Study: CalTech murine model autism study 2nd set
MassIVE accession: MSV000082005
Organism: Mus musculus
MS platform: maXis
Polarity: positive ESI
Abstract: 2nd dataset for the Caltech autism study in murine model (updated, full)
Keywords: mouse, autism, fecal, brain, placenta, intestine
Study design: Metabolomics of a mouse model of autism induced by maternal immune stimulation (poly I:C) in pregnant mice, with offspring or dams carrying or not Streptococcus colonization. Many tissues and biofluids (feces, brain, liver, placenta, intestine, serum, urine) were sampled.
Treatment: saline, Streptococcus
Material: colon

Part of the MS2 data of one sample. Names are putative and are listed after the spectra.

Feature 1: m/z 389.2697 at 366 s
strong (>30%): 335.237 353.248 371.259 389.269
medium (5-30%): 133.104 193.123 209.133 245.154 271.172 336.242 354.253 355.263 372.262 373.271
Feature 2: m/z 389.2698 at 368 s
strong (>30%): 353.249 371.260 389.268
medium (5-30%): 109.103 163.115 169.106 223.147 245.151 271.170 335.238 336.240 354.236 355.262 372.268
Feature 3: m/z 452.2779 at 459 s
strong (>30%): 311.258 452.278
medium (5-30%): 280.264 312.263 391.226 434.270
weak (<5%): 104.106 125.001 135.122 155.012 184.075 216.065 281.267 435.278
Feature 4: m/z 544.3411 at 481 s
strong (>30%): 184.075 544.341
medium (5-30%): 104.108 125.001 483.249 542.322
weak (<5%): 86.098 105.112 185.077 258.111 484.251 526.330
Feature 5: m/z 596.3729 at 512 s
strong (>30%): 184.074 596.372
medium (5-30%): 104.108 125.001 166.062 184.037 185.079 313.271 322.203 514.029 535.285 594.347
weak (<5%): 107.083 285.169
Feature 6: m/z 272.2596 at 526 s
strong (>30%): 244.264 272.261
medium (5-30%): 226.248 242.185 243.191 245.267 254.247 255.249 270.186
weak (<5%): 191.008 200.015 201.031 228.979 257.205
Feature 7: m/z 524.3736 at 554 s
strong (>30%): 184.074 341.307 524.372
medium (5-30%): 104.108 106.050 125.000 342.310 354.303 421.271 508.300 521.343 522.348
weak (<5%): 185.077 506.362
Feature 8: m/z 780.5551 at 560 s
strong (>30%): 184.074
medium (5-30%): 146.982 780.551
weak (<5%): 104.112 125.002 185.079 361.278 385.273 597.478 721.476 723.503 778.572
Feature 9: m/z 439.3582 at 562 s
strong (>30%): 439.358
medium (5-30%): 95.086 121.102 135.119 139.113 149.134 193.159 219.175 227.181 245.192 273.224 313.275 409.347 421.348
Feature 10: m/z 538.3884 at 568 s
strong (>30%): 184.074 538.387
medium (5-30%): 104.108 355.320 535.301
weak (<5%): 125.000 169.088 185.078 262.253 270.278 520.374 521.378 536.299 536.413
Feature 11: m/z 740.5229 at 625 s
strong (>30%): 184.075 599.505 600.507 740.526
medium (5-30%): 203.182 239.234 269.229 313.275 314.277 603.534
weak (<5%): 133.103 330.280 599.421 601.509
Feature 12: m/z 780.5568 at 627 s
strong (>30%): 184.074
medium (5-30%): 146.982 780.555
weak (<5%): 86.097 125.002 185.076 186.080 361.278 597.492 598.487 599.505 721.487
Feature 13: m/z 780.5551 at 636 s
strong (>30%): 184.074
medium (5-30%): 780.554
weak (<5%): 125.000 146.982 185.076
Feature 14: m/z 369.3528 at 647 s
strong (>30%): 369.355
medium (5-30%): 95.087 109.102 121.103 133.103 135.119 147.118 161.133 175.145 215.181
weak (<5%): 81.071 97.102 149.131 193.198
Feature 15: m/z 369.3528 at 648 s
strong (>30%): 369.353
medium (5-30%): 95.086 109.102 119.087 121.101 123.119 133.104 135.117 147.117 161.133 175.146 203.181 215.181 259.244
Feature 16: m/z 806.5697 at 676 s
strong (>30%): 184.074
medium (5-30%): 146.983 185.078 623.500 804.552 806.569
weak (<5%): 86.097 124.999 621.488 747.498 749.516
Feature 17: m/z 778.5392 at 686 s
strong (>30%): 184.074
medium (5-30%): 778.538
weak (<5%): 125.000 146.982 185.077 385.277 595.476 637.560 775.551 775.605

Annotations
1 (389.2697): The ion is C24H37O4+. Likely class: Steroids and steroid derivatives.
Fragment ions: 389.269: C24H37O4+ precursor | 371.259: C24H35O3+ loss of H2O | 353.248: C24H33O2+ loss of 2 H2O | 335.237: C24H31O+ loss of 3 H2O | 271.172: C18H23O2+ | 245.154: C16H21O2+ | 209.133: C16H17+ | 193.123: C12H17O2+
2 (389.2698): The ion is C24H37O4+. Likely class: Steroids and steroid derivatives.
Fragment ions: 389.268: C24H37O4+ precursor | 372.268: C24H36O3+• | 371.260: C24H35O3+ loss of H2O | 353.249: C24H33O2+ loss of 2 H2O | 335.238: C24H31O+ loss of 3 H2O | 271.170: C18H23O2+
Chance of each structure: 0.10 3,12-Diketocholanic acid, CC(CCC(=O)O)C1CCC2C3CCC4CC(=O)CCC4(C)C3CC(=O)C12C as [M+H]+ | 0.07 3beta-Hydroxy-11-oxo-5beta-chol-8-en-24-oic Acid, CC(CCC(=O)O)C1CCC2C3=C(C(=O)CC21C)C1(C)CCC(O)CC1CC3 as [M+H]+ | 0.06 3beta,7alpha,12alpha-Trihydroxychol-5-en-24-oic Acid, CC(CCC(=O)O)C1CCC2C3C(O)C=C4CC(O)CCC4(C)C3CC(O)C12C as [M+H-H2O]+ | 0.77 not listed
3 (452.2779): LPE 16:1, C21H42NO7P, [M+H]+; lysophosphatidylethanolamine by its class-specific fragments.
Fragment ions: 452.278: C21H43NO7P+ precursor | 434.270: C21H41NO6P+ loss of H2O | 391.226: C19H36O6P+ loss of C2H7NO | 311.258: C19H35O3+ | 280.264: C18H34NO+
4 (544.3411): Fragments are those of a lysophosphatidylcholine. Mass fits LPC 20:4, C28H50NO7P, as [M+H]+.
Fragment ions: 544.341: C28H51NO7P+ precursor | 526.330: C28H49NO6P+ loss of H2O | 184.075: C5H15NO4P+ | 125.001: C2H6O4P+ | 104.108: C5H14NO+
5 (596.3729): Fragments are those of a lysophosphatidylcholine. Mass fits LPC 24:6, C32H54NO7P, as [M+H]+.
Fragment ions: 596.372: C32H55NO7P+ precursor | 322.203: C18H28NO4+ | 184.074: C5H15NO4P+ | 184.037: C4H11NO5P+ | 125.001: C2H6O4P+ | 104.108: C5H14NO+
6 (272.2596): The ion is C16H34NO2+.
Fragment ions: 272.261: C16H34NO2+ precursor | 244.264: C15H34NO+ loss of CO
7 (524.3736): [M+H]+ of LPC 18:0, C26H54NO7P (rule-based lipid annotation). The spectrum gives chain length, not branching or attachment site.
Fragment ions: 524.372: C26H55NO7P+ precursor | 506.362: C26H53NO6P+ loss of H2O | 421.271: C21H42O6P+ | 354.303: C21H40NO3+ | 341.307: C21H41O3+ | 184.074: C5H15NO4P+ | 125.000: C2H6O4P+ | 106.050: C3H8NO3+ | 104.108: C5H14NO+
8 (780.5551): C44H79NO8P+; most likely C44H78NO8P as [M+H]+. No structure assigned. Likely class: Glycerophospholipids.
Fragment ions: 780.551: C44H79NO8P+ precursor | 184.074: C5H15NO4P+
9 (439.3582): The ion is C30H47O2+.
Fragment ions: 439.358: C30H47O2+ precursor | 421.348: C30H45O+ loss of H2O | 409.347: C29H45O+ loss of CH2O | 273.224: C19H29O+ | 245.192: C17H25O+ | 227.181: C17H23+ | 219.175: C15H23O+ | 193.159: C13H21O+ | 149.134: C11H17+ | 139.113: C9H15O+ | 121.102: C9H13+ | 95.086: C7H11+
10 (538.3884): Lipid: LPC 19:0 (C27H56NO7P, [M+H]+). The spectrum gives chain length, not branching or attachment site.
Fragment ions: 538.387: C27H57NO7P+ precursor | 184.074: C5H15NO4P+ | 125.000: C2H6O4P+ | 104.108: C5H14NO+
11 (740.5229): The ion is C41H75NO8P+. Likely class: Glycerophospholipids.
Fragment ions: 740.526: C41H75NO8P+ precursor | 599.505: C39H67O4+ | 330.280: C22H36NO+ | 313.275: C19H37O3+ | 269.229: C20H29+ | 203.182: C15H23+ | 184.075: C5H15NO4P+
12 (780.5568): C44H79NO8P+; most likely C44H78NO8P as [M+H]+. No structure assigned. Likely class: Glycerophospholipids.
Fragment ions: 780.555: C44H79NO8P+ precursor | 184.074: C5H15NO4P+ | 125.002: C2H6O4P+
13 (780.5551): C44H79NO8P+; most likely C44H78NO8P as [M+H]+. No structure assigned. Likely class: Glycerophospholipids.
Fragment ions: 780.554: C44H79NO8P+ precursor | 184.074: C5H15NO4P+
14 (369.3528): The ion is C27H45+. Likely class: Steroids and steroid derivatives.
Fragment ions: 369.355: C27H45+ precursor | 215.181: C16H23+ | 161.133: C12H17+ | 147.118: C11H15+ | 121.103: C9H13+ | 109.102: C8H13+ | 97.102: C7H13+ | 95.087: C7H11+ | 81.071: C6H9+
Chance of each structure: 0.10 Cholesterol, CC(C)CCCC(C)C1CCC2C3CC=C4CC(O)CCC4(C)C3CCC12C as [M+H-H2O]+ | 0.05 CCCCCCC(C)C1CCC2C3CC=C4CC(O)CCC4(C)C3CCC12C as [M+H-H2O]+ | 0.05 CC(C)CCCC(C)C1CCC2C3CC(O)C4=CCCCC4(C)C3CCC12C as [M+H-H2O]+ | 0.04 5-beta-cholestan-3-beta,6-beta-diol, CC(C)CCCC(C)C1CCC2C3CC(O)C4CC(O)CCC4(C)C3CCC12C as [M+H-2H2O]+ | 0.76 not listed
15 (369.3528): The ion is C27H45+. Likely class: Steroids and steroid derivatives.
Fragment ions: 369.353: C27H45+ precursor | 259.244: C19H31+ | 215.181: C16H23+ | 203.181: C15H23+ | 161.133: C12H17+ | 147.117: C11H15+ | 135.117: C10H15+ | 121.101: C9H13+ | 119.087: C9H11+ | 109.102: C8H13+ | 95.086: C7H11+
16 (806.5697): C46H81NO8P+; most likely C46H80NO8P as [M+H]+. No structure assigned. Likely class: Glycerophospholipids.
Fragment ions: 806.569: C46H81NO8P+ precursor | 747.498: C43H72O8P+ loss of C3H9N | 184.074: C5H15NO4P+
17 (778.5392): C44H77NO8P+; most likely C44H76NO8P as [M+H]+. No structure assigned. Likely class: Glycerophospholipids.
Fragment ions: 778.538: C44H77NO8P+ precursor | 184.074: C5H15NO4P+
